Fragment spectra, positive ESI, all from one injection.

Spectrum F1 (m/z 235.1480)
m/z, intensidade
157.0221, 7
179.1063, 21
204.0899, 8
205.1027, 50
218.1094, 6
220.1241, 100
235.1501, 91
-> Ion formula probably C18H19+. It comes off at 114 s.

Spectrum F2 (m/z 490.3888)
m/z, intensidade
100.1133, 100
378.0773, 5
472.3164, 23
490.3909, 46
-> Ion formula C30H52NO4+; adduct and structure open. It comes off at 142 s.

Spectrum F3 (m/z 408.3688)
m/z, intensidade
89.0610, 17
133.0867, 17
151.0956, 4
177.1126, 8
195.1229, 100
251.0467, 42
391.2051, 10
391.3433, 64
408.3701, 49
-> Fragments: 391.3433 C22H47O5+, 195.1229 C8H19O5+. C22H50NO5+; most likely C22H46O5 as [M+NH4]+. No structure assigned. It comes off at 152 s.
Chance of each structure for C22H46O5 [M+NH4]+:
2-[2-[2-(2-tetradecoxyethoxy)ethoxy]ethoxy]ethanol, CCCCCCCCCCCCCCOCCOCCOCCOCCO (0.50)
other (0.50)

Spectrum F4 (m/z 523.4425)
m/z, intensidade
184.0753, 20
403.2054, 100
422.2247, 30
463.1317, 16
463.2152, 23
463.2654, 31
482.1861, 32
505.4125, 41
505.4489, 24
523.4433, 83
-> Not annotated. It comes off at 153 s.

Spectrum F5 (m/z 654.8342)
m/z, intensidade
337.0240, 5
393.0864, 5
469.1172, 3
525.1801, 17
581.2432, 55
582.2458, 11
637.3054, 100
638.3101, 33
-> No confident match or formula. It comes off at 156 s.

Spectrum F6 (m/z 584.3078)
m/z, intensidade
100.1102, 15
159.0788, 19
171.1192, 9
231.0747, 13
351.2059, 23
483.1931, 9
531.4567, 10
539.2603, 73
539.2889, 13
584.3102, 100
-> Unassigned. It comes off at 176 s.

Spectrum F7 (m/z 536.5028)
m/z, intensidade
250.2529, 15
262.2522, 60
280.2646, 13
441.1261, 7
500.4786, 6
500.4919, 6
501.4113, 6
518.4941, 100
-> Fragment formulas: 518.4941 C34H64NO2+, 280.2646 C18H34NO+, 262.2522 C18H32N+, 250.2529 C17H32N+. C34H66NO3+; most likely C34H65NO3 as [M+H]+. No structure assigned. It comes off at 379 s.

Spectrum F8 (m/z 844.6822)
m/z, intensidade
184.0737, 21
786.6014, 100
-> C48H95NO8P+; most likely C48H94NO8P as [M+H]+. No structure assigned. It comes off at 421 s.

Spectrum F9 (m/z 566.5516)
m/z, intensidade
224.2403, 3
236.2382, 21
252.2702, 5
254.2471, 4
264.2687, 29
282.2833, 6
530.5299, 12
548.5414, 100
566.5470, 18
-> Ion formula C36H72NO3+; adduct and structure open. It comes off at 445 s.

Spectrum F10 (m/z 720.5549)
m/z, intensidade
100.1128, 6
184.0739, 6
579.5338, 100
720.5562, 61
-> Peaks explained: 579.5338 C37H71O4+, 184.0739 C5H15NO4P+, 100.1128 C6H14N+. Ion formula C39H79NO8P+; adduct and structure open. Likely class: Glycerophospholipids. It comes off at 456 s.

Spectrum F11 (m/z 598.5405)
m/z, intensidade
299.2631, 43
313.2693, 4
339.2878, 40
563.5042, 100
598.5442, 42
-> Fragment formulas: 563.5042 C36H67O4+, 339.2878 C21H39O3+. Ion formula C36H72NO5+; adduct and structure open. It comes off at 458 s.

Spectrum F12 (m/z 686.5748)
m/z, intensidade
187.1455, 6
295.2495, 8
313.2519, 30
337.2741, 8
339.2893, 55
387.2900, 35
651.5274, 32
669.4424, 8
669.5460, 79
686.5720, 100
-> Assigned ions: 669.5460 C43H73O5+, 387.2900 C25H39O3+, 339.2893 C21H39O3+. Ion formula C43H76NO5+; adduct and structure open. It comes off at 458 s.

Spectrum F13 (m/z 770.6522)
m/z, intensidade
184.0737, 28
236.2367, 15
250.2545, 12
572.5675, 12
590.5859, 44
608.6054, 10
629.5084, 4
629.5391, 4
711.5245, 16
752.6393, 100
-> Fragment formulas: 752.6393 C45H86NO7+, 590.5859 C39H76NO2+. C45H88NO8+; most likely C45H87NO8 as [M+H]+. No structure assigned. Likely class: Sphingolipids. It comes off at 458 s.

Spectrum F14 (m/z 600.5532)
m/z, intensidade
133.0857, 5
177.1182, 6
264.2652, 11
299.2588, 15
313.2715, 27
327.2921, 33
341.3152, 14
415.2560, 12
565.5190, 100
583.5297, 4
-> Fragments: 565.5190 C36H69O4+, 299.2588 C18H35O3+. Formula only (level 4): ion C36H74NO5+; adduct uncertain. It comes off at 484 s.

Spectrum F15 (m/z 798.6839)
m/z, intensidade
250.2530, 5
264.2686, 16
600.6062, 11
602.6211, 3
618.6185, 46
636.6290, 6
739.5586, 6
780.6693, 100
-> Ion formula C47H92NO8+; adduct and structure open. Likely class: Sphingolipids. It comes off at 488 s.

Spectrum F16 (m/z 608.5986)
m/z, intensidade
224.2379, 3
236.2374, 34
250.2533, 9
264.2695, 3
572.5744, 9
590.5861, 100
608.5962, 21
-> Fragment formulas: 590.5861 C39H76NO2+, 572.5744 C39H74NO+, 250.2533 C17H32N+, 236.2374 C16H30N+. Ion formula C39H78NO3+; adduct and structure open. Likely class: Sphingolipids. It comes off at 494 s.

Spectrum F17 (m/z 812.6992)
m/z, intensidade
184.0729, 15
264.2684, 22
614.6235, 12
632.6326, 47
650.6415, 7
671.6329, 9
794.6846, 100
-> Peaks explained: 794.6846 C48H92NO7+, 632.6326 C42H82NO2+, 614.6235 C42H80NO+, 264.2684 C18H34N+. Ion formula C48H94NO8+; adduct and structure open. Likely class: Sphingolipids. It comes off at 503 s.

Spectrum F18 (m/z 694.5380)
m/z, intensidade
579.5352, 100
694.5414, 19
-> Ion formula C39H77KNO6+; adduct and structure open. This ion alone may not settle the call. It comes off at 515 s.

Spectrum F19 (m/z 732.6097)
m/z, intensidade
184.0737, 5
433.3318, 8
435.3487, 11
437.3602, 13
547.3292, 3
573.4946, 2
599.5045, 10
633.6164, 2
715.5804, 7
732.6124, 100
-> Fragments: 599.5045 C39H67O4+, 435.3487 C27H47O4+, 433.3318 C27H45O4+. Precursor ion composition C45H82NO6+; no structure assigned. It comes off at 521 s.

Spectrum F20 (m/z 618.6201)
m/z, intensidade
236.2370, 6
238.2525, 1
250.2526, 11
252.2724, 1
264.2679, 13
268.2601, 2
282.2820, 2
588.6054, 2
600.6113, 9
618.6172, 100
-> Peaks explained: 264.2679 C18H34N+, 250.2526 C17H32N+. Level 3: Cer 41:1;O2 | C41H81NO3 | [M+H-H2O]+. It comes off at 523 s.

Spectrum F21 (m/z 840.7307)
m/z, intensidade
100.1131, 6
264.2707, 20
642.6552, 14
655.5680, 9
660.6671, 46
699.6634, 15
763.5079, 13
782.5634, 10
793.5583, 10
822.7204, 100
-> Fragments: 822.7204 C50H96NO7+, 660.6671 C44H86NO2+. C50H98NO8+; most likely C50H97NO8 as [M+H]+. No structure assigned. It comes off at 526 s.

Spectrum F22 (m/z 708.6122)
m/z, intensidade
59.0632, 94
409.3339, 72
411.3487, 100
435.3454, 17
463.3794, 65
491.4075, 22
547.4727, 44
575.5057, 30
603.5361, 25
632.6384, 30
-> Fragments: 411.3487 C25H47O4+, 409.3339 C25H45O4+. Ion formula C43H82NO6+; adduct and structure open. It comes off at 531 s.

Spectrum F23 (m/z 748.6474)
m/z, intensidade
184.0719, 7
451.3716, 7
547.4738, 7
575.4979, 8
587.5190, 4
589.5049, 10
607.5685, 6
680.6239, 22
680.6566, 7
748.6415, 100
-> Peaks explained: 680.6239 C42H82NO5+, 607.5685 C39H75O4+, 547.4738 C35H63O4+. Level 4: C46H86NO6+. It comes off at 551 s.

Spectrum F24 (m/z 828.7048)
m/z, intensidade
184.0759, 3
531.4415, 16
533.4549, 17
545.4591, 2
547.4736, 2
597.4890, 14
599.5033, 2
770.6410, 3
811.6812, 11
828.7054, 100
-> Main product ions: 597.4890 C39H65O4+, 533.4549 C34H61O4+, 531.4415 C34H59O4+. Level 3: TG 49:5 | C52H90O6 | [M+NH4]+. It comes off at 573 s.

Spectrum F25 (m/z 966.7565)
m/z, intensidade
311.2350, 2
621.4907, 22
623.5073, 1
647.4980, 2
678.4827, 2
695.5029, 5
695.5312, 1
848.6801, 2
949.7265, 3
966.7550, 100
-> Lipid: TG 60:13 (C63H96O6, [M+NH4]+). It comes off at 583 s.

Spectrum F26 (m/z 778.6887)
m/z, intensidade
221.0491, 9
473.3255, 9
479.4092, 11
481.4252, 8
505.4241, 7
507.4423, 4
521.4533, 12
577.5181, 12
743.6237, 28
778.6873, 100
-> Main product ions: 577.5181 C37H69O4+, 479.4092 C30H55O4+. The ion is best explained as C48H92NO6+. It comes off at 583 s.

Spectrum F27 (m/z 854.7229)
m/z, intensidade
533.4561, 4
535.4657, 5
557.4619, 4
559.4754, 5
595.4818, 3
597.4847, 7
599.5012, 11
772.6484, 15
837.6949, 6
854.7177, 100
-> Main product ions: 837.6949 C54H93O6+, 772.6484 C48H86NO6+, 599.5012 C39H67O4+. Level 4: C54H96NO6+. It comes off at 584 s.

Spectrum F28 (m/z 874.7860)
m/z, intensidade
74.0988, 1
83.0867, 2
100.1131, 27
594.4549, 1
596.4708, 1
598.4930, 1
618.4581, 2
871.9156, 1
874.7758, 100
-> Ion formula C55H104NO6+; adduct and structure open. It comes off at 590 s.

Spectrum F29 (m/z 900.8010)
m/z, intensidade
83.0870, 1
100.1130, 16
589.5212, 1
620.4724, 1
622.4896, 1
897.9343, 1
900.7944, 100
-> Unassigned. It comes off at 592 s.

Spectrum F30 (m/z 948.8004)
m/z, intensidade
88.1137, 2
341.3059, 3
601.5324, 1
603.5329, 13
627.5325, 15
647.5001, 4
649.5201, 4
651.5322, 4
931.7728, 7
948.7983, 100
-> Fragment formulas: 931.7728 C61H103O6+, 649.5201 C43H69O4+, 627.5325 C41H71O4+, 603.5329 C39H71O4+. Ion formula C61H106NO6+; adduct and structure open. It comes off at 621 s.

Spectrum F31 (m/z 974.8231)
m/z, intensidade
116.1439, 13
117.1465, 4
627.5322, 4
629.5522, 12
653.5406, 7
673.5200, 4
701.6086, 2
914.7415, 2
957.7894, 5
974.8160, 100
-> Peaks explained: 957.7894 C63H105O6+, 701.6086 C45H81O5+, 673.5200 C45H69O4+, 629.5522 C41H73O4+, 627.5322 C41H71O4+. Ion formula C63H108NO6+; adduct and structure open. It comes off at 621 s.

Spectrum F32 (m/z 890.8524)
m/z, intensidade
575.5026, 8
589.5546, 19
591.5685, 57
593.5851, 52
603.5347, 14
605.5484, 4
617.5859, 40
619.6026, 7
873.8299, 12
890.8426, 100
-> Peaks explained: 617.5859 C41H77O3+, 593.5851 C39H77O3+, 591.5685 C39H75O3+. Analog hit: TG 56:2 | [M+NH4]+ | delta -42.0106 | -C2H2O. 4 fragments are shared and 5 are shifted. That gives C57H108O5 ([M+NH4]+). Treat the relationship as a lead only. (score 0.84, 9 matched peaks). It comes off at 671 s.

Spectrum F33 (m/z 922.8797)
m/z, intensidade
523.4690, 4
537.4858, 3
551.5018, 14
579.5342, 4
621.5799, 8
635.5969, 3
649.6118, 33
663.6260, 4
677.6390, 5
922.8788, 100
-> Fragments: 649.6118 C42H81O4+, 621.5799 C40H77O4+, 551.5018 C35H67O4+. Level 3: TG 55:0 | C58H112O6 | [M+NH4]+. It comes off at 681 s.

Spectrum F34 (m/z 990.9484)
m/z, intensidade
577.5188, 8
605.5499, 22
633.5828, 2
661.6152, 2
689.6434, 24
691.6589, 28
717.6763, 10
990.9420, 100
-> Peaks explained: 717.6763 C47H89O4+, 691.6589 C45H87O4+, 689.6434 C45H85O4+, 633.5828 C41H77O4+, 605.5499 C39H73O4+, 577.5188 C37H69O4+. Ion formula probably C63H124NO6+. It comes off at 705 s.

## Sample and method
Sample origin: Homo sapiens
Material: plasma
Method: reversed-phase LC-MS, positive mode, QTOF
Treatment: rest
Clinical group: healthy control
Study: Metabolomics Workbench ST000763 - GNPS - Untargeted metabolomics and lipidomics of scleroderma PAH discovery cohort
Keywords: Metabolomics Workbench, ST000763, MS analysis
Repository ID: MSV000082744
